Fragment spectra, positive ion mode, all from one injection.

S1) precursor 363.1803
strong (>30%): 299.1641 [C19H23O3+ (CH2O2 + H2O lost)] 317.1755 [C19H25O4+ (CH2O2 lost)] 327.1595 [C20H23O4+ (2 H2O lost)] 345.1700 [C20H25O5+ (H2O lost)] 363.1798 [precursor]
medium (5-30%): 107.0858 [C8H11+] 119.0858 [C9H11+] 133.1014 [C10H13+] 157.1017 [C12H13+] 159.1172 [C12H15+] 171.1173 [C13H15+] 183.1169 [C14H15+] 199.1118 [C14H15O+] 211.1485 [C16H19+] 253.1590 [C18H21O+] 257.1532 [C17H21O2+] 271.1691 [C18H23O2+ (C2H4O4 lost)] 281.1541 [C19H21O2+ (CH6O4 lost)] 285.1487 [C18H21O3+ (C2H6O3 lost)] 299.1280 [C18H19O4+ (C2H8O2 lost)] 303.1589 [C18H23O4+ (C2H4O2 lost)] 317.1380 [C18H21O5+ (C2H6O lost)]
Result: The ion is C20H27O6+. tR 6.7 min.

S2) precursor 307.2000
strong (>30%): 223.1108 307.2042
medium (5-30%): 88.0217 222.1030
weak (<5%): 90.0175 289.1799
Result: No annotation. tR 7.8 min.

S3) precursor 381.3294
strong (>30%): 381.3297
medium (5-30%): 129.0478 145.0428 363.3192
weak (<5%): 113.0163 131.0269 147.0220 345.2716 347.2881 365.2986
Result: Unassigned. tR 9.9 min.

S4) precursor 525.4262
strong (>30%): 507.4161 [C30H55N2O4+ (H2O lost)] 525.4265 [precursor]
medium (5-30%): 171.0140 271.1293 [C12H19N2O5+] 439.3167 [C24H43N2O5+ (C6H14 lost)] 509.3955 [C29H53N2O5+ (CH4 lost)]
Result: Formula only (level 4): C30H56N2O5, [M+H]+. tR 9.9 min.

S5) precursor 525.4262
strong (>30%): 507.4162 [C30H55N2O4+ (H2O lost)] 525.4267 [precursor]
medium (5-30%): 171.0142 271.1290 [C12H19N2O5+] 439.3178 [C24H43N2O5+ (C6H14 lost)] 509.3952 [C29H53N2O5+ (CH4 lost)]
weak (<5%): 155.0188
Result: Formula C30H56N2O5 ([M+H]+), rings plus double bonds: 4. No structure assigned. tR 9.8 min.

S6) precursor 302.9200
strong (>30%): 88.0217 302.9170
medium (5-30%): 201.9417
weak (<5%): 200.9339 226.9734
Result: Unknown. tR 7.8 min.

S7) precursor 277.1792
strong (>30%): 147.0441 [C9H7O2+] 165.0547 [C9H9O3+] 221.1174 [C13H17O3+ (C4H8 lost)]
medium (5-30%): 203.1066 [C13H15O2+ (C4H10O lost)] 259.1690 [C17H23O2+ (H2O lost)]
weak (<5%): 89.0598 277.1795 [precursor]
Result: The ion is C17H25O3+. Class: Cinnamic acids and derivatives. tR 10.0 min.

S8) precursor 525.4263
strong (>30%): 507.4160 [C30H55N2O4+ (H2O lost)] 525.4266 [precursor]
medium (5-30%): 171.0140 271.1289 [C12H19N2O5+] 439.3169 [C24H43N2O5+ (C6H14 lost)] 509.3951 [C29H53N2O5+ (CH4 lost)]
weak (<5%): 155.0188
Result: Best formula C30H56N2O5 as [M+H]+; not identified further. tR 10.0 min.

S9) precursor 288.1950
strong (>30%): 167.1431 [C11H19O+] 242.1901 [C17H24N+ (CH2O2 lost)]
medium (5-30%): 125.0961 [C8H13O+] 185.1538 [C11H21O2+] 200.1431 [C14H18N+ (C4H8O2 lost)] 214.1594 [C15H20N+ (C3H6O2 lost)] 260.2006 [C17H26NO+ (CO lost)]
weak (<5%): 93.0699 104.0494 107.0855 122.0600 149.1322 172.1122 [C12H14N+] 218.1542 288.1971 [precursor]
Result: The ion is C18H26NO2+. tR 9.9 min.

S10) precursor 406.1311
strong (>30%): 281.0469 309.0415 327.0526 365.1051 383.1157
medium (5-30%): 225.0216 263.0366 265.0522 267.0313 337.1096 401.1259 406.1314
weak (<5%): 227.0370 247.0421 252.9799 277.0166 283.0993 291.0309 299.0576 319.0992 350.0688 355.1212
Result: Not annotated. tR 9.3 min.

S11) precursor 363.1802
strong (>30%): 271.1689 [C18H23O2+ (C2H4O4 lost)] 299.1636 [C19H23O3+ (CH2O2 + H2O lost)] 317.1745 [C19H25O4+ (CH2O2 lost)] 327.1586 [C20H23O4+ (2 H2O lost)] 345.1701 [C20H25O5+ (H2O lost)] 363.1795 [precursor]
medium (5-30%): 157.1013 [C12H13+] 171.1163 [C13H15+] 173.0965 [C12H13O+] 173.1328 [C13H17+] 175.1119 [C12H15O+] 199.1117 [C14H15O+] 213.1278 [C15H17O+] 215.1077 [C14H15O2+] 253.1591 [C18H21O+] 255.1749 [C18H23O+] 257.1538 [C17H21O2+] 271.1331 [C17H19O3+ (C3H8O3 lost)] 281.1533 [C19H21O2+ (CH6O4 lost)] 285.1474 [C18H21O3+ (C2H6O3 lost)] 317.1371 [C18H21O5+ (C2H6O lost)] 345.1320
Result: C20H27O6+; most likely C20H26O6 as [M+H]+. No structure assigned. tR 6.5 min.

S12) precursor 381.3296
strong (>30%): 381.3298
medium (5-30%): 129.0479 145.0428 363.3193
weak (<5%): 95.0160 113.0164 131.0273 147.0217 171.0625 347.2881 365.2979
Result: Unassigned. tR 9.8 min.

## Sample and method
Source given for the study: environmental samples
MS platform: Q Exactive
This injection: material: seawater dissolved organic matter; extract: PPL solid-phase extraction, methanol elution; method: C18 reverse phase, positive ESI, Q Exactive
Data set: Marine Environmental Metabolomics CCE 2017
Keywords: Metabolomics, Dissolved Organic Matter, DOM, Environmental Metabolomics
